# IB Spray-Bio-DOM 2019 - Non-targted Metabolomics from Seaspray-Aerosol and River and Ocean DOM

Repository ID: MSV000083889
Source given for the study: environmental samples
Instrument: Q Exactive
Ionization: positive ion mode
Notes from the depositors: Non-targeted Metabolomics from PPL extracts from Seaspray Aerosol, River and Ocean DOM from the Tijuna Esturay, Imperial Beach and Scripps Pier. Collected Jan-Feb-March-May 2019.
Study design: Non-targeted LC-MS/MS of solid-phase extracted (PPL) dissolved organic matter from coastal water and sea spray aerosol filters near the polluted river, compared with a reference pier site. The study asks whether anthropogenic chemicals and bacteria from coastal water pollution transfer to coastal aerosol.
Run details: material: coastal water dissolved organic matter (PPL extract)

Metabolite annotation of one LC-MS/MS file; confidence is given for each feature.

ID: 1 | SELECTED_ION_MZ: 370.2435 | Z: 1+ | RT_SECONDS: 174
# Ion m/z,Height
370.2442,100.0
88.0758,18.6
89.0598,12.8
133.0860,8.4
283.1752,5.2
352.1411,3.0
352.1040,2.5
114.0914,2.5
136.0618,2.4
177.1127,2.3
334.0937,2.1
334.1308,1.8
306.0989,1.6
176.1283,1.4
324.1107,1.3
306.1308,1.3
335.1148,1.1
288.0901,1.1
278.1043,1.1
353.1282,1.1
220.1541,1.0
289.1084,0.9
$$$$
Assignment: Likely formula C16H35NO8 ([M+H]+, ion C16H36NO8+).
Ranked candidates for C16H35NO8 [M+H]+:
  NCCOCCOCCOCCOCCOCCOCCOCCO, p=8%
  OCCNCCOCCOCCOCCOCCOCCOCCO, p=5%
  not listed, p=87%
Assigned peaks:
  88.0758 = C4H10NO+
  89.0598 = C4H9O2+
  114.0914 = C6H12NO+
  176.1283 = C8H18NO3+
  177.1127 = C8H17O4+
  220.1541 = C10H22NO4+
  283.1752 = C12H27O7+ loss of C4H9NO
  370.2442 = C16H36NO8+ precursor

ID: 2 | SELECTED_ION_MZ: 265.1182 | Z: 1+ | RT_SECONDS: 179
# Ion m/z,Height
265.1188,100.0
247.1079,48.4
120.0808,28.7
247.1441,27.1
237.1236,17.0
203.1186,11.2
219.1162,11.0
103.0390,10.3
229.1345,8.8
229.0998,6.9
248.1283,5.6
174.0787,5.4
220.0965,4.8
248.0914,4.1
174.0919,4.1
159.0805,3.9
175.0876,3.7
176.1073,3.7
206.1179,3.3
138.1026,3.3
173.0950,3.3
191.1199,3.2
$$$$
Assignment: Ion formula C13H17N2O4+; adduct and structure open.
Assigned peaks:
  103.0390 = C4H7O3+
  120.0808 = C8H10N+
  159.0805 = C11H11O+
  174.0787 = C10H10N2O+•
  174.0919 = C11H12NO+ loss of C2H5NO3
  175.0876 = C10H11N2O+ loss of C3H6O3
  176.1073 = C11H14NO+ loss of C2H3NO3
  203.1186 = C12H15N2O+ loss of CH2O3
  206.1179 = C12H16NO2+ loss of CHNO2
  220.0965 = C12H14NO3+ loss of CH3NO
  237.1236 = C12H17N2O3+ loss of CO
  247.1079 = C13H15N2O3+ loss of H2O
  248.0914 = C13H14NO4+ loss of NH3
  265.1188 = C13H17N2O4+ precursor

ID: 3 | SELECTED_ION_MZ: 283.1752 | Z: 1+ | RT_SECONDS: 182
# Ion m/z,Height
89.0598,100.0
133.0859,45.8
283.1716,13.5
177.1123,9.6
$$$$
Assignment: Hexaethylene glycol, C12H26O7, [M+H]+, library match (level 2). SMILES OCCOCCOCCOCCOCCOCCO. Compound class: Organooxygen compounds.
Assigned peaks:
  89.0598 = C4H9O2+ (*CCOCCO)
  177.1123 = C8H17O4+ (*CCOCCOCCOCCO)

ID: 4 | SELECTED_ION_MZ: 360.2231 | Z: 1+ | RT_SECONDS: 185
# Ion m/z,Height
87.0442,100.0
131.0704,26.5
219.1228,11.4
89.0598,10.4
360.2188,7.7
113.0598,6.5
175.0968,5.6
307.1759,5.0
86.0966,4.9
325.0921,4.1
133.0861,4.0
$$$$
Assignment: Ion formula C14H34NO9+; adduct and structure open. Another ion of the same compound would help confirm this.
Assigned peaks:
  86.0966 = C5H12N+
  87.0442 = C4H7O2+
  89.0598 = C4H9O2+
  113.0598 = C6H9O2+
  131.0704 = C6H11O3+
  175.0968 = C8H15O4+
  307.1759 = C14H27O7+ loss of 2 H2O + NH3

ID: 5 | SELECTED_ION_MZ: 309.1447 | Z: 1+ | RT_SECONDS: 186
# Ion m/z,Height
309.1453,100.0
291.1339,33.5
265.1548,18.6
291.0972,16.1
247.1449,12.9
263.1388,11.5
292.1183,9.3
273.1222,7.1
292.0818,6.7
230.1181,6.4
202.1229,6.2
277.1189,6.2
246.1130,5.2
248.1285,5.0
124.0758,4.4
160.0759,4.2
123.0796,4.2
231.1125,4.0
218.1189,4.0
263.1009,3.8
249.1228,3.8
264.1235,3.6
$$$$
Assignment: Ion formula C15H21N2O5+; adduct and structure open.
Assigned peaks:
  123.0796 = C8H11O+
  124.0758 = C7H10NO+
  160.0759 = C10H10NO+
  202.1229 = C13H16NO+
  230.1181 = C14H16NO2+ loss of CH5NO3
  231.1125 = C13H15N2O2+ loss of C2H6O3
  246.1130 = C14H16NO3+ loss of CH5NO2
  247.1449 = C14H19N2O2+ loss of CH2O3
  248.1285 = C14H18NO3+ loss of CH3NO2
  249.1228 = C13H17N2O3+ loss of C2H4O2
  263.1388 = C14H19N2O3+ loss of CH2O2
  264.1235 = C14H18NO4+ loss of CH3NO
  265.1548 = C14H21N2O3+ loss of CO2
  277.1189 = C14H17N2O4+ loss of CH4O
  291.1339 = C15H19N2O4+ loss of H2O
  292.1183 = C15H18NO5+ loss of NH3
  309.1453 = C15H21N2O5+ precursor

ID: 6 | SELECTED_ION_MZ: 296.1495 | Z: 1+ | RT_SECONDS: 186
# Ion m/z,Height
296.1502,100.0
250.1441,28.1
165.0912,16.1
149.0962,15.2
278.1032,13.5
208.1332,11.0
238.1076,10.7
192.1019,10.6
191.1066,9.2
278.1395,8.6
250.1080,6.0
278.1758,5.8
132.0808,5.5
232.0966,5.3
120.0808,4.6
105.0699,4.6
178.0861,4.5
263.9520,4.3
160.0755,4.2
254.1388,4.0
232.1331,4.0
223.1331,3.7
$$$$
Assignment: Likely formula C15H21NO5 ([M+H]+, ion C15H22NO5+).
Assigned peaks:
  105.0699 = C8H9+
  120.0808 = C8H10N+
  132.0808 = C9H10N+
  149.0962 = C10H13O+
  160.0755 = C10H10NO+
  165.0912 = C10H13O2+
  178.0861 = C10H12NO2+
  191.1066 = C12H15O2+
  192.1019 = C11H14NO2+
  208.1332 = C12H18NO2+ loss of C3H4O3
  223.1331 = C13H19O3+ loss of C2H3NO2
  232.0966 = C13H14NO3+ loss of C2H8O2
  232.1331 = C14H18NO2+ loss of CH2O2 + H2O
  238.1076 = C12H16NO4+ loss of C3H6O
  250.1080 = C13H16NO4+ loss of C2H6O
  250.1441 = C14H20NO3+ loss of CH2O2
  254.1388 = C13H20NO4+ loss of C2H2O
  278.1395 = C15H20NO4+ loss of H2O
  296.1502 = C15H22NO5+ precursor

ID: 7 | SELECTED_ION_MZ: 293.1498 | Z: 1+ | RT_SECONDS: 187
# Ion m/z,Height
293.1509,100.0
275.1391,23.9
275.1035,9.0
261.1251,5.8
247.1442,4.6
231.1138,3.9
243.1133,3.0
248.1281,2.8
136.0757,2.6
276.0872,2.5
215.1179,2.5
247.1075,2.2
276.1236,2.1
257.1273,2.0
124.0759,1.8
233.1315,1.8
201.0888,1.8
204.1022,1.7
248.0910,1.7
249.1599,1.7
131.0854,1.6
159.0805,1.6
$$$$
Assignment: Ion formula C15H21N2O4+; adduct and structure open.
Assigned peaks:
  124.0759 = C7H10NO+
  131.0854 = C10H11+
  136.0757 = C8H10NO+
  159.0805 = C11H11O+
  204.1022 = C12H14NO2+ loss of C3H7NO2
  215.1179 = C13H15N2O+ loss of C2H6O3
  231.1138 = C13H15N2O2+ loss of C2H6O2
  243.1133 = C14H15N2O2+ loss of CH6O2
  247.1075 = C13H15N2O3+ loss of C2H6O
  247.1442 = C14H19N2O2+ loss of CH2O2
  248.0910 = C13H14NO4+ loss of C2H7N
  248.1281 = C14H18NO3+ loss of CH3NO
  249.1599 = C14H21N2O2+ loss of CO2
  275.1391 = C15H19N2O3+ loss of H2O
  276.1236 = C15H18NO4+ loss of NH3
  293.1509 = C15H21N2O4+ precursor

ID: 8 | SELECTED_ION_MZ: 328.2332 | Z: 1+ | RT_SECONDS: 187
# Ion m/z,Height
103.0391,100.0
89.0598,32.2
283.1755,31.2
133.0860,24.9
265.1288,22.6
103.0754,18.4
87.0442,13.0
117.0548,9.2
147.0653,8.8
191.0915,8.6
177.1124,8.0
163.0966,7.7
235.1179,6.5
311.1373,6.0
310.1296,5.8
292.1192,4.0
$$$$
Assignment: Likely formula C14H30O7 ([M+NH4]+, ion C14H34NO7+). Class: Organooxygen compounds.
Assigned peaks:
  87.0442 = C4H7O2+
  89.0598 = C4H9O2+
  103.0391 = C4H7O3+
  103.0754 = C5H11O2+
  117.0548 = C5H9O3+
  147.0653 = C6H11O4+
  163.0966 = C7H15O4+
  177.1124 = C8H17O4+
  283.1755 = C12H27O7+ loss of C2H7N

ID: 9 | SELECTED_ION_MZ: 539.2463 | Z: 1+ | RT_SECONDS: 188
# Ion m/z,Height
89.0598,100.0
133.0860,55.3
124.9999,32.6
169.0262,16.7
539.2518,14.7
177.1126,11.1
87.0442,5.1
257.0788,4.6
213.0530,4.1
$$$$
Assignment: Likely formula C20H43O14P ([M+H]+, ion C20H44O14P+). Class: Organic phosphoric acids and derivatives.
Ranked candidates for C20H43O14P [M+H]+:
  O=P(O)(O)OCCOCCOCCOCCOCCOCCOCCOCCOCCOCCO (in silico), p=9%
  O=P(O)(OCCOCCOCCOCCOCCO)OCCOCCOCCOCCOCCO (in silico), p=8%
  not listed, p=83%
Assigned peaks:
  87.0442 = C4H7O2+
  89.0598 = C4H9O2+
  124.9999 = C2H6O4P+
  169.0262 = C4H10O5P+
  177.1126 = C8H17O4+
  213.0530 = C6H14O6P+
  257.0788 = C8H18O7P+
  539.2518 = C20H44O14P+ precursor

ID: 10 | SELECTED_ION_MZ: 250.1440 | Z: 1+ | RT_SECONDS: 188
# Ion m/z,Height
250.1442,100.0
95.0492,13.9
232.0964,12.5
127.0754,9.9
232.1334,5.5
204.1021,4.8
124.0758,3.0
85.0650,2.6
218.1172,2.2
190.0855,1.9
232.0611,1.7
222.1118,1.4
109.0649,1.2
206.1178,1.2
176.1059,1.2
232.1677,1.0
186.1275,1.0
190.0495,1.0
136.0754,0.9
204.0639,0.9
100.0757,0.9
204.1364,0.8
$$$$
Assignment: Ion formula C14H20NO3+; adduct and structure open.
Assigned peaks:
  85.0650 = C5H9O+
  95.0492 = C6H7O+
  100.0757 = C5H10NO+
  109.0649 = C7H9O+
  124.0758 = C7H10NO+
  127.0754 = C7H11O2+
  136.0754 = C8H10NO+
  186.1275 = C13H16N+ loss of CH2O2 + H2O
  190.0855 = C11H12NO2+ loss of C3H8O
  204.1021 = C12H14NO2+ loss of C2H6O
  206.1178 = C12H16NO2+ loss of C2H4O
  218.1172 = C13H16NO2+ loss of CH4O
  222.1118 = C12H16NO3+ loss of C2H4
  232.1334 = C14H18NO2+ loss of H2O
  250.1442 = C14H20NO3+ precursor

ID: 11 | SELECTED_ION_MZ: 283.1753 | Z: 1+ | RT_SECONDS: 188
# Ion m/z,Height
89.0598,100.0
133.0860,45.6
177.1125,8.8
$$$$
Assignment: Neutral formula C12H26O7 ([M+H]+); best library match Hexaethylene glycol, SMILES OCCOCCOCCOCCOCCOCCO. Possibly an in-source product of 8.
Assigned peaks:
  89.0598 = C4H9O2+ (*CCOCCO)
  177.1125 = C8H17O4+ (*CCOCCOCCOCCO)

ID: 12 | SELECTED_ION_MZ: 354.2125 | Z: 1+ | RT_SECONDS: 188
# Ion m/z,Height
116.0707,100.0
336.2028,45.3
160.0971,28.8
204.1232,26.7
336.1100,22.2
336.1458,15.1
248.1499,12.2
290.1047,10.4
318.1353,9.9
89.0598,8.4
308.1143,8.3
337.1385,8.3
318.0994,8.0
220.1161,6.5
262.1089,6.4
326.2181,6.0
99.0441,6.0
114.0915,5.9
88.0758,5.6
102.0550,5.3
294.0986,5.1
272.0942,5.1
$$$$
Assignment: Best ion formula, uncertain: C15H32NO8+.
Assigned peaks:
  88.0758 = C4H10NO+
  89.0598 = C4H9O2+
  99.0441 = C5H7O2+
  102.0550 = C4H8NO2+
  114.0915 = C6H12NO+
  116.0707 = C5H10NO2+
  160.0971 = C7H14NO3+
  204.1232 = C9H18NO4+
  248.1499 = C11H22NO5+
  326.2181 = C14H32NO7+ loss of CO
  336.2028 = C15H30NO7+ loss of H2O
